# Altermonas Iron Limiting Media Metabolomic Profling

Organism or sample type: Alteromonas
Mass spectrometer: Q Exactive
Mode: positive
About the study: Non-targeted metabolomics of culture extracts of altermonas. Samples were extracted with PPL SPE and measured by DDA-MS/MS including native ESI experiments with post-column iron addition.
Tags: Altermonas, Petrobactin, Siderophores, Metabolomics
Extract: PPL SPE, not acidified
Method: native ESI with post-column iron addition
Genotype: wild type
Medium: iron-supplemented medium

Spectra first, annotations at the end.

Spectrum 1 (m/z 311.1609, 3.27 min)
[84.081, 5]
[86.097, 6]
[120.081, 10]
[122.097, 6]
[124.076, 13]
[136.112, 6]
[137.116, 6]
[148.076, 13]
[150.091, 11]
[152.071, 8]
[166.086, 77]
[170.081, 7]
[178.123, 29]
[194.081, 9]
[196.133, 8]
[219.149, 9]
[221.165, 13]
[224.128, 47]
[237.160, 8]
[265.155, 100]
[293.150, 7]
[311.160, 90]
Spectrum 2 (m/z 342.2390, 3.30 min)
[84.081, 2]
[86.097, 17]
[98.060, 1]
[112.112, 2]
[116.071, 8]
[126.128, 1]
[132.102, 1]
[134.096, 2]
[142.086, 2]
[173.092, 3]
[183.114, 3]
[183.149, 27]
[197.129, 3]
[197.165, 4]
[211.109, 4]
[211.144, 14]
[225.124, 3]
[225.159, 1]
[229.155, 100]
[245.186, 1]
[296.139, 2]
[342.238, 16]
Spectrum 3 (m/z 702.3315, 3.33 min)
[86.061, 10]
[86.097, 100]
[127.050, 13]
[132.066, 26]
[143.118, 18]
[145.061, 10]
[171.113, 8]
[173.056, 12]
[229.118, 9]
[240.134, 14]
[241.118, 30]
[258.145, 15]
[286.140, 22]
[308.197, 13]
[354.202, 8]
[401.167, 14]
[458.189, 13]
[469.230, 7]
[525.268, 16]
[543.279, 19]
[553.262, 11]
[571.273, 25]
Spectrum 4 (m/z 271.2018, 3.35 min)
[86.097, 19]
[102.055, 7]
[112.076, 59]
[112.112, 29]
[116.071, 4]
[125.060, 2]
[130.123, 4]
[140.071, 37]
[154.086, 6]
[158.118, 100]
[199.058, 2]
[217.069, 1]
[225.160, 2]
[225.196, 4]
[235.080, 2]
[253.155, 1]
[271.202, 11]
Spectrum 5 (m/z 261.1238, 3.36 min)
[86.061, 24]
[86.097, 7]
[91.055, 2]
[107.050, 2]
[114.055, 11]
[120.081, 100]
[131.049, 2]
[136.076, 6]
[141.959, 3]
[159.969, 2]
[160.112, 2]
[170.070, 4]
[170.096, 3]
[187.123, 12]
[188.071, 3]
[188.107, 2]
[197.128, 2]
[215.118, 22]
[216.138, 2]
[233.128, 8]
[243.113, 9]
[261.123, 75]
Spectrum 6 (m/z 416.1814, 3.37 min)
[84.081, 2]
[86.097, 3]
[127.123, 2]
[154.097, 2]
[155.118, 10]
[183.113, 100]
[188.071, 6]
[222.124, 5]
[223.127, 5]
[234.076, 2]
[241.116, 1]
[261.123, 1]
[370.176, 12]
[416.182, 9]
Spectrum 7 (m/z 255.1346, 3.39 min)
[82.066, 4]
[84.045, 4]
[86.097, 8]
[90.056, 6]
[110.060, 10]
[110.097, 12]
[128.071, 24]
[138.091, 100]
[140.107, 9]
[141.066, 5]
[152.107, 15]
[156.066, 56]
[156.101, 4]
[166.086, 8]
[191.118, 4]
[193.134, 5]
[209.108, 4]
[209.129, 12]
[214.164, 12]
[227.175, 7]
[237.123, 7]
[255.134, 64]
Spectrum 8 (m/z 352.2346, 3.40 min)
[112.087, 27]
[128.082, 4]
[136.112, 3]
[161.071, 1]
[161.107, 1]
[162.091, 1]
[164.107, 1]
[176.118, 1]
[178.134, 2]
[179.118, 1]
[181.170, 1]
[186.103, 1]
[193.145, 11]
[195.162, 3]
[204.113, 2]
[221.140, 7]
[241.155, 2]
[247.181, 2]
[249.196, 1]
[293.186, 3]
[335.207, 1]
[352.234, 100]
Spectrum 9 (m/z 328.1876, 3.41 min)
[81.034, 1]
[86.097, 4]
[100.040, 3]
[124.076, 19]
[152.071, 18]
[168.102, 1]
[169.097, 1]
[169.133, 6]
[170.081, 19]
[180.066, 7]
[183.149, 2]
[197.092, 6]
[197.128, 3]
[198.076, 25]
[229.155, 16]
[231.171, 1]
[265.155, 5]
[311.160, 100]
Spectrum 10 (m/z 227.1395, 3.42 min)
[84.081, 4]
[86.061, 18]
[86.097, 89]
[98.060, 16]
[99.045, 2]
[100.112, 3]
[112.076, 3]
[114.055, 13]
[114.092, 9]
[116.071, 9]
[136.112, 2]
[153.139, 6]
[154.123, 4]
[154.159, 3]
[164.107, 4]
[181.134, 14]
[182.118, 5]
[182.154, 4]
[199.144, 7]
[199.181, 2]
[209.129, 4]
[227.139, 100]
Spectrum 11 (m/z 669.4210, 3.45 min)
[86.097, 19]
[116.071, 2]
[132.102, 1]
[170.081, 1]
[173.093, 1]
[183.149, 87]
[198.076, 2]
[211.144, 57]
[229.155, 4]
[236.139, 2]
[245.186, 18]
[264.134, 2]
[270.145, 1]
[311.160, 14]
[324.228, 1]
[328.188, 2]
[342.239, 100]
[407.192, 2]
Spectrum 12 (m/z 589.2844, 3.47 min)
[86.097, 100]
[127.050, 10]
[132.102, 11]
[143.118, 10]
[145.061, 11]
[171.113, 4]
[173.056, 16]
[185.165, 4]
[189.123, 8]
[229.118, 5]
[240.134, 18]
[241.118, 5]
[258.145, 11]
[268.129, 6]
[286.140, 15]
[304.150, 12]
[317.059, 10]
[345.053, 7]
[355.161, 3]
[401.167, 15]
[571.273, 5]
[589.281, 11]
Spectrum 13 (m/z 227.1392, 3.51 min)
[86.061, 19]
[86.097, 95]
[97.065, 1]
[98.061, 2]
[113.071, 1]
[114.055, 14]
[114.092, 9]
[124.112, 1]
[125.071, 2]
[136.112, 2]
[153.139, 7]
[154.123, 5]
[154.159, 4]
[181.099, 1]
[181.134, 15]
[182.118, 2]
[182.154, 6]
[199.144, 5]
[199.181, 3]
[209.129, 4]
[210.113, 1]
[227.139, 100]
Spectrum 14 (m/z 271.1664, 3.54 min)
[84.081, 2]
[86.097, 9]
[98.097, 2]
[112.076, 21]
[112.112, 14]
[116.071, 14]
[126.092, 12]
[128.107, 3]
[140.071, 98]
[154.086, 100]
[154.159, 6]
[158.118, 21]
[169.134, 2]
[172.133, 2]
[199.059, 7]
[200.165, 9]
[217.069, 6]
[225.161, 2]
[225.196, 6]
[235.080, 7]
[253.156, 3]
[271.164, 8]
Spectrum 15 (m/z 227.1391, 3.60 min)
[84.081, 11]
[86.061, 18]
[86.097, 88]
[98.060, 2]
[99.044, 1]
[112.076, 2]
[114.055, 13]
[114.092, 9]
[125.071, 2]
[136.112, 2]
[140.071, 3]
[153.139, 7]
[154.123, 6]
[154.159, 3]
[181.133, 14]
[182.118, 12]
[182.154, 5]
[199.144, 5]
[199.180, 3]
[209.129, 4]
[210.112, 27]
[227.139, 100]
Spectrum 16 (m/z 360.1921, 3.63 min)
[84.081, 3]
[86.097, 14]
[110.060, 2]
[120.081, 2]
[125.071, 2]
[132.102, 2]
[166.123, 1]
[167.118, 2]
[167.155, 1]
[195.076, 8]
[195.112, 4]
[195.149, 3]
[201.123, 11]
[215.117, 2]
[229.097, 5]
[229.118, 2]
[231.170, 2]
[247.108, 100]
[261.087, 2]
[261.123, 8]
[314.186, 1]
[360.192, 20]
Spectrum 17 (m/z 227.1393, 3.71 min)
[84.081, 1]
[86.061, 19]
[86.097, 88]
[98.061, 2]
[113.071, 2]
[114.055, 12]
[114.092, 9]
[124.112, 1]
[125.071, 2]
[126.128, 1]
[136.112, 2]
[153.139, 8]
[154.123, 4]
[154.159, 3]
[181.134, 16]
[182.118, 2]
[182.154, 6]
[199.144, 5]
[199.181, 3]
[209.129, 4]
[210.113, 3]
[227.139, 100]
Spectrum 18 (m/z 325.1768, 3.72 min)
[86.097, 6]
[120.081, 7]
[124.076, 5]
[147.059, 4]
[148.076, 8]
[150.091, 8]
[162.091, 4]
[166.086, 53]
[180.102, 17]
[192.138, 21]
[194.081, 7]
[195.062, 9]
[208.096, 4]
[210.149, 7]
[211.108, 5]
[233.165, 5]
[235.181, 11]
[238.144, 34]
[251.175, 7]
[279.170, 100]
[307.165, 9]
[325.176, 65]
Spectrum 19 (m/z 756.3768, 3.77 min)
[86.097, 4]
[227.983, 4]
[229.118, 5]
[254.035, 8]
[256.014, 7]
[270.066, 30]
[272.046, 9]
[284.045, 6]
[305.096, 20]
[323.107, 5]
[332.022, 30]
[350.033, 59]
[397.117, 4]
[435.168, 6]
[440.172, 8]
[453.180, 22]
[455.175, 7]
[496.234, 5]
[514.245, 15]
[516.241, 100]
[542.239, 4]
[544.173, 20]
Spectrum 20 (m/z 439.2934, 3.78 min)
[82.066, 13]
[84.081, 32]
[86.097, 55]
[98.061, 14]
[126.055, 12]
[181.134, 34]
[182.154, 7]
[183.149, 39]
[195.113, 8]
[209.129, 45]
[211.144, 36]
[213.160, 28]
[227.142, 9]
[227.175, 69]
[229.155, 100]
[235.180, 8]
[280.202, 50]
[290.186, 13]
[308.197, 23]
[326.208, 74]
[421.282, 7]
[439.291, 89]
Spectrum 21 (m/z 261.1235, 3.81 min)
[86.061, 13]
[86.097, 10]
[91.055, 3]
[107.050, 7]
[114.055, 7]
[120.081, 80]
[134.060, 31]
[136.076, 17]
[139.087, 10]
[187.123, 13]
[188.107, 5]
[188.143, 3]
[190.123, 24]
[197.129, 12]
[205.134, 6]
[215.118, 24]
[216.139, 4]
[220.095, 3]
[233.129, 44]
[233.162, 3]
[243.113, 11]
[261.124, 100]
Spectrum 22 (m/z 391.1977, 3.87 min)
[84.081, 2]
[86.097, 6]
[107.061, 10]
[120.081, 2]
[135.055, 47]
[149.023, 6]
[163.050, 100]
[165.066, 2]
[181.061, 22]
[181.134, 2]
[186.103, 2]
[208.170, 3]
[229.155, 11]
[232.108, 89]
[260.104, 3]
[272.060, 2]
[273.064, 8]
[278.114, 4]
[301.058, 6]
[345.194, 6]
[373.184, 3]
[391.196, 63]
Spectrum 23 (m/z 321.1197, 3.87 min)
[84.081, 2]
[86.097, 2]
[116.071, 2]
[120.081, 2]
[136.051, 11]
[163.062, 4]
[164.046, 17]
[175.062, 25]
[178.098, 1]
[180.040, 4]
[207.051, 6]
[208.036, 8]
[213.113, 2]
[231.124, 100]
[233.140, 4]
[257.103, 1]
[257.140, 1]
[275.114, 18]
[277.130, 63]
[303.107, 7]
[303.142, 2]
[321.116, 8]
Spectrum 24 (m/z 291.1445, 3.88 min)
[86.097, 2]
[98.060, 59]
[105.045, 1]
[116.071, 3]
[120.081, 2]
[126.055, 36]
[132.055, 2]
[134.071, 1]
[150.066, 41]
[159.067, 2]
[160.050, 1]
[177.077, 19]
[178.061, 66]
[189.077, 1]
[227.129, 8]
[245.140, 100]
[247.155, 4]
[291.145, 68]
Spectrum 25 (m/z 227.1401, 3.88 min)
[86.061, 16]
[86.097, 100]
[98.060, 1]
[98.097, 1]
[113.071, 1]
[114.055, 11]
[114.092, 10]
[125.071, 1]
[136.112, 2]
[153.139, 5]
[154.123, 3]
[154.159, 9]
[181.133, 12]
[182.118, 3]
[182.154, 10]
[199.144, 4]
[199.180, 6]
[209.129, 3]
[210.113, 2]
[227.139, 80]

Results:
1 (311.1609): The ion is C15H23N2O5+.
Assigned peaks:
- 311.160 C15H23N2O5+ (precursor)
- 293.150 C15H21N2O4+ (H2O lost)
- 265.155 C14H21N2O3+ (CH2O2 lost)
- 237.160 C13H21N2O2+ (C2H2O3 lost)
- 224.128 C12H18NO3+ (C3H5NO2 lost)
- 221.165 C13H21N2O+ (C2H2O4 lost)
- 219.149 C13H19N2O+ (C2H4O4 lost)
- 196.133 C11H18NO2+
- 194.081 C10H12NO3+
- 178.123 C11H16NO+
- 170.081 C8H12NO3+
- 166.086 C9H12NO2+
- 152.071 C8H10NO2+
- 150.091 C9H12NO+
- 148.076 C9H10NO+
- 136.112 C9H14N+
- 124.076 C7H10NO+
- 122.097 C8H12N+
- 120.081 C8H10N+
- 86.097 C5H12N+
- 84.081 C5H10N+
2 (342.2390): Tentative: diprotin A (C17H31N3O4, [M+H]+), CCC(C)C(N)C(=O)N1CCCC1C(=O)NC(C(=O)O)C(C)CC, or a close isomer.
Assigned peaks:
- 342.238 C17H32N3O4+ (precursor)
- 229.155 C11H21N2O3+
- 211.144 C11H19N2O2+
- 183.149 C10H19N2O+
- 132.102 C6H14NO2+
- 98.060 C5H8NO+
- 86.097 C5H12N+
3 (702.3315): C29H48N7O13+; most likely C29H47N7O13 as [M+H]+. No structure assigned.
Assigned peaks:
- 308.197 C16H26N3O3+
- 286.140 C12H20N3O5+
- 258.145 C11H20N3O4+
- 241.118 C11H17N2O4+
- 240.134 C11H18N3O3+
- 229.118 C10H17N2O4+
- 173.056 C6H9N2O4+
- 171.113 C8H15N2O2+
- 145.061 C5H9N2O3+
- 143.118 C7H15N2O+
- 132.066 C5H10NO3+
- 127.050 C5H7N2O2+
- 86.097 C5H12N+
- 86.061 C4H8NO+
4 (271.2018): C14H27N2O3+; most likely C14H26N2O3 as [M+H]+. No structure assigned. Likely class: Carboxylic acids and derivatives.
Possible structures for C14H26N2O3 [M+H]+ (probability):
- 43% CC(C)CC(NC(C)C(=O)NC1CCCC1)C(=O)O
- 7% CC(C)CC(NC(C)C(=O)N1CCCCC1)C(=O)O
- 50% none of these
Assigned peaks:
- 271.202 C14H27N2O3+ (precursor)
- 158.118 C8H16NO2+
- 154.086 C8H12NO2+
- 140.071 C7H10NO2+
- 130.123 C7H16NO+
- 116.071 C5H10NO2+
- 112.112 C7H14N+
- 112.076 C6H10NO+
- 102.055 C4H8NO2+
- 86.097 C5H12N+
5 (261.1238): Tentative: cyclo(-L-Phe-D-6-Hyp) (C14H16N2O3, [M+H]+), C12(O)CCCN1C(=O)C(Cc1ccccc1)NC2=O, or a close isomer. The isomer cyclo(Phe-4-Hyp) (O=C1NC(Cc2ccccc2)C(=O)N2CC(O)CC12) fits about as well.
Assigned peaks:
- 261.123 C14H17N2O3+ (precursor)
- 215.118 C13H15N2O+ (CH2O2 lost)
- 188.107 C12H14NO+ (C2H3NO2 lost)
- 187.123 C12H15N2+ (C2H2O3 lost)
- 170.096 C12H12N+ (C2H5NO3 lost)
- 160.112 C11H14N+
- 131.049 C9H7O+
- 120.081 C8H10N+
- 114.055 C5H8NO2+
- 91.055 C7H7+
- 86.061 C4H8NO+
6 (416.1814): Ion C21H26N3O6+; neutral C21H25N3O6, RDBE 11; structure open.
Assigned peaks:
- 416.182 C21H26N3O6+ (precursor)
- 370.176 C20H24N3O4+ (CH2O2 lost)
- 222.124 C11H16N3O2+
- 188.071 C11H10NO2+
- 183.113 C9H15N2O2+
- 155.118 C8H15N2O+
7 (255.1346): C12H19N2O4+; most likely C12H18N2O4 as [M+H]+. No structure assigned.
Possible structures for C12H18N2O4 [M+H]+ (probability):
- 13% CC=C1NC(=O)C(C(C)C)OC(=O)C(C)NC1=O (in silico)
- 87% none of these
Assigned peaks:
- 255.134 C12H19N2O4+ (precursor)
- 237.123 C12H17N2O3+ (H2O lost)
- 209.129 C11H17N2O2+ (CH2O2 lost)
- 193.134 C11H17N2O+ (CH2O3 lost)
- 191.118 C11H15N2O+ (CH2O2 + H2O lost)
- 166.086 C9H12NO2+ (C3H7NO2 lost)
- 156.101 C8H14NO2+ (C4H5NO2 lost)
- 156.066 C7H10NO3+ (C5H9NO lost)
- 152.107 C9H14NO+
- 141.066 C6H9N2O2+
- 140.107 C8H14NO+
- 138.091 C8H12NO+
- 128.071 C6H10NO2+
- 110.097 C7H12N+
- 110.060 C6H8NO+
- 90.056 C3H8NO2+
- 86.097 C5H12N+
- 84.045 C4H6NO+
8 (352.2346): The ion is C17H30N5O3+.
Assigned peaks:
- 352.234 C17H30N5O3+ (precursor)
- 335.207 C17H27N4O3+ (NH3 lost)
- 293.186 C16H25N2O3+ (CH5N3 lost)
- 247.181 C15H23N2O+
- 241.155 C12H21N2O3+
- 204.113 C11H14N3O+
- 193.145 C10H17N4+
- 179.118 C10H15N2O+
- 178.134 C10H16N3+
- 176.118 C10H14N3+
- 161.071 C9H9N2O+
- 136.112 C9H14N+
- 128.082 C5H10N3O+
- 112.087 C5H10N3+
9 (328.1876): The ion is C15H26N3O5+.
Assigned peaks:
- 311.160 C15H23N2O5+ (NH3 lost)
- 265.155 C14H21N2O3+ (CH5NO2 lost)
- 229.155 C11H21N2O3+ (C4H5NO2 lost)
- 198.076 C9H12NO4+
- 197.092 C9H13N2O3+
- 180.066 C9H10NO3+
- 170.081 C8H12NO3+
- 169.133 C9H17N2O+
- 152.071 C8H10NO2+
- 124.076 C7H10NO+
10 (227.1395): C11H19N2O3+; most likely C11H18N2O3 as [M+H]+. No structure assigned.
Possible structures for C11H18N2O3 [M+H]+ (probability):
- 15% cyclo(L-Leu-L-4-Hyp), CC(C)CC1NC(=O)C2CC(O)CN2C1=O
- 11% CC(C)CC1NC(=O)C2C(O)CCN2C1=O
- 6% CCC(C)C1NC(=O)C2CC(O)CN2C1=O
- 4% CCC(C)C1NC(=O)C2C(O)CCN2C1=O
- 3% CC(C)CC1N=C(O)C2CCC(O)N2C1=O
- 61% none of these
Assigned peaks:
- 227.139 C11H19N2O3+ (precursor)
- 209.129 C11H17N2O2+ (H2O lost)
- 199.144 C10H19N2O2+ (CO lost)
- 182.118 C10H16NO2+ (CH3NO lost)
- 181.134 C10H17N2O+ (CH2O2 lost)
- 164.107 C10H14NO+ (CH5NO2 lost)
- 154.123 C9H16NO+ (C2H3NO2 lost)
- 153.139 C9H17N2+ (C2H2O3 lost)
- 116.071 C5H10NO2+
- 114.092 C6H12NO+
- 114.055 C5H8NO2+
- 98.060 C5H8NO+
- 86.097 C5H12N+
- 86.061 C4H8NO+
- 84.081 C5H10N+
11 (669.4210): Not annotated.
12 (589.2844): C24H41N6O11+; most likely C24H40N6O11 as [M+H]+. No structure assigned.
Assigned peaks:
- 589.281 C24H41N6O11+ (precursor)
- 571.273 C24H39N6O10+ (H2O lost)
- 401.167 C16H25N4O8+
- 304.150 C12H22N3O6+
- 286.140 C12H20N3O5+
- 268.129 C12H18N3O4+
- 258.145 C11H20N3O4+
- 241.118 C11H17N2O4+
- 240.134 C11H18N3O3+
- 229.118 C10H17N2O4+
- 189.123 C8H17N2O3+
- 185.165 C10H21N2O+
- 173.056 C6H9N2O4+
- 145.061 C5H9N2O3+
- 143.118 C7H15N2O+
- 132.102 C6H14NO2+
- 127.050 C5H7N2O2+
- 86.097 C5H12N+
13 (227.1392): The ion is C11H19N2O3+.
Assigned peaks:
- 227.139 C11H19N2O3+ (precursor)
- 199.144 C10H19N2O2+ (CO lost)
- 181.134 C10H17N2O+ (CH2O2 lost)
- 154.123 C9H16NO+ (C2H3NO2 lost)
- 153.139 C9H17N2+ (C2H2O3 lost)
- 114.092 C6H12NO+
- 114.055 C5H8NO2+
- 86.097 C5H12N+
- 86.061 C4H8NO+
14 (271.1664): C13H23N2O4+; most likely C13H22N2O4 as [M+H]+. No structure assigned.
Assigned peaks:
- 271.164 C13H23N2O4+ (precursor)
- 200.165 C11H22NO2+ (C2HNO2 lost)
- 158.118 C8H16NO2+
- 154.159 C10H20N+
- 154.086 C8H12NO2+
- 140.071 C7H10NO2+
- 126.092 C7H12NO+
- 116.071 C5H10NO2+
- 112.112 C7H14N+
- 112.076 C6H10NO+
- 86.097 C5H12N+
15 (227.1391): The ion is C11H19N2O3+.
Assigned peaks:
- 227.139 C11H19N2O3+ (precursor)
- 210.112 C11H16NO3+ (NH3 lost)
- 209.129 C11H17N2O2+ (H2O lost)
- 199.144 C10H19N2O2+ (CO lost)
- 182.118 C10H16NO2+ (CH3NO lost)
- 181.133 C10H17N2O+ (CH2O2 lost)
- 154.123 C9H16NO+ (C2H3NO2 lost)
- 153.139 C9H17N2+ (C2H2O3 lost)
- 114.092 C6H12NO+
- 114.055 C5H8NO2+
- 86.097 C5H12N+
- 86.061 C4H8NO+
- 84.081 C5H10N+
16 (360.1921): Formula C19H25N3O4 ([M+H]+), rings plus double bonds: 9. No structure assigned.
Assigned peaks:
- 360.192 C19H26N3O4+ (precursor)
- 261.123 C14H17N2O3+ (C5H9NO lost)
- 247.108 C13H15N2O3+
- 229.097 C13H13N2O2+
- 201.123 C9H17N2O3+
- 195.076 C9H11N2O3+
- 86.097 C5H12N+
17 (227.1393): C11H19N2O3+; most likely C11H18N2O3 as [M+H]+. No structure assigned.
Possible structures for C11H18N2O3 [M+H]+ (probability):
- 27% CC(C)CC1NC(=O)C2C(O)CCN2C1=O
- 12% cyclo(L-Leu-L-4-Hyp), CC(C)CC1NC(=O)C2CC(O)CN2C1=O
- 9% cyclo(2-Hydroxy-Pro-Leu), CC(C)CC1NC(=O)C2(O)CCCN2C1=O
- 6% CCC(C)C1NC(=O)C2C(O)CCN2C1=O
- 6% CC(C)CC1N=C(O)C2CCC(O)N2C1=O
- 40% none of these
Assigned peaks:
- 227.139 C11H19N2O3+ (precursor)
- 209.129 C11H17N2O2+ (H2O lost)
- 199.144 C10H19N2O2+ (CO lost)
- 181.134 C10H17N2O+ (CH2O2 lost)
- 154.123 C9H16NO+ (C2H3NO2 lost)
- 153.139 C9H17N2+ (C2H2O3 lost)
- 114.092 C6H12NO+
- 114.055 C5H8NO2+
- 86.097 C5H12N+
- 86.061 C4H8NO+
18 (325.1768): C16H25N2O5+; most likely C16H24N2O5 as [M+H]+. No structure assigned. Likely class: Carboxylic acids and derivatives.
Assigned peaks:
- 325.176 C16H25N2O5+ (precursor)
- 307.165 C16H23N2O4+ (H2O lost)
- 279.170 C15H23N2O3+ (CH2O2 lost)
- 251.175 C14H23N2O2+ (C2H2O3 lost)
- 238.144 C13H20NO3+ (C3H5NO2 lost)
- 235.181 C14H23N2O+ (C2H2O4 lost)
- 233.165 C14H21N2O+ (C2H4O4 lost)
- 211.108 C10H15N2O3+
- 210.149 C12H20NO2+
- 194.081 C10H12NO3+
- 192.138 C12H18NO+
- 180.102 C10H14NO2+
- 166.086 C9H12NO2+
- 162.091 C10H12NO+
- 150.091 C9H12NO+
- 148.076 C9H10NO+
- 124.076 C7H10NO+
- 120.081 C8H10N+
- 86.097 C5H12N+
19 (756.3768): Unknown.
20 (439.2934): C22H39N4O5+; most likely C22H38N4O5 as [M+H]+. No structure assigned.
Assigned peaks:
- 439.291 C22H39N4O5+ (precursor)
- 421.282 C22H37N4O4+ (H2O lost)
- 326.208 C16H28N3O4+
- 308.197 C16H26N3O3+
- 290.186 C16H24N3O2+
- 280.202 C15H26N3O2+
- 235.180 C14H23N2O+
- 229.155 C11H21N2O3+
- 227.175 C12H23N2O2+
- 213.160 C11H21N2O2+
- 211.144 C11H19N2O2+
- 209.129 C11H17N2O2+
- 195.113 C10H15N2O2+
- 183.149 C10H19N2O+
- 182.154 C11H20NO+
- 181.134 C10H17N2O+
- 126.055 C6H8NO2+
- 98.061 C5H8NO+
- 86.097 C5H12N+
- 84.081 C5H10N+
- 82.066 C5H8N+
21 (261.1235): The ion is C14H17N2O3+.
Assigned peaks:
- 261.124 C14H17N2O3+ (precursor)
- 243.113 C14H15N2O2+ (H2O lost)
- 233.129 C13H17N2O2+ (CO lost)
- 215.118 C13H15N2O+ (CH2O2 lost)
- 205.134 C12H17N2O+ (C2O2 lost)
- 190.123 C12H16NO+ (C2HNO2 lost)
- 188.107 C12H14NO+ (C2H3NO2 lost)
- 187.123 C12H15N2+ (C2H2O3 lost)
- 139.087 C7H11N2O+
- 136.076 C8H10NO+
- 134.060 C8H8NO+
- 120.081 C8H10N+
- 114.055 C5H8NO2+
- 107.050 C7H7O+
- 86.097 C5H12N+
- 86.061 C4H8NO+
22 (391.1977): C19H27N4O5+; most likely C19H26N4O5 as [M+H]+. No structure assigned.
Assigned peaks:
- 391.196 C19H27N4O5+ (precursor)
- 345.194 C18H25N4O3+ (CH2O2 lost)
- 232.108 C12H14N3O2+
- 229.155 C11H21N2O3+
- 181.061 C8H9N2O3+
- 163.050 C8H7N2O2+
- 149.023 C8H5O3+
- 135.055 C7H7N2O+
- 107.061 C6H7N2+
- 86.097 C5H12N+
23 (321.1197): C14H17N4O5+; most likely C14H16N4O5 as [M+H]+. No structure assigned.
Assigned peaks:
- 321.116 C14H17N4O5+ (precursor)
- 277.130 C13H17N4O3+ (CO2 lost)
- 275.114 C13H15N4O3+ (CH2O2 lost)
- 231.124 C12H15N4O+ (C2H2O4 lost)
- 208.036 C8H6N3O4+
- 207.051 C8H7N4O3+
- 175.062 C8H7N4O+
- 164.046 C7H6N3O2+
- 163.062 C7H7N4O+
- 136.051 C6H6N3O+
24 (291.1445): C14H19N4O3+; most likely C14H18N4O3 as [M+H]+. No structure assigned. Likely class: Carboxylic acids and derivatives.
Assigned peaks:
- 291.145 C14H19N4O3+ (precursor)
- 245.140 C13H17N4O+ (CH2O2 lost)
- 227.129 C13H15N4+ (CH2O2 + H2O lost)
- 178.061 C8H8N3O2+
- 177.077 C8H9N4O+
- 150.066 C7H8N3O+
- 126.055 C6H8NO2+
- 98.060 C5H8NO+
25 (227.1401): The ion is C11H19N2O3+.
Assigned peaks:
- 227.139 C11H19N2O3+ (precursor)
- 199.144 C10H19N2O2+ (CO lost)
- 181.133 C10H17N2O+ (CH2O2 lost)
- 153.139 C9H17N2+ (C2H2O3 lost)
- 114.092 C6H12NO+
- 114.055 C5H8NO2+
- 86.097 C5H12N+
- 86.061 C4H8NO+
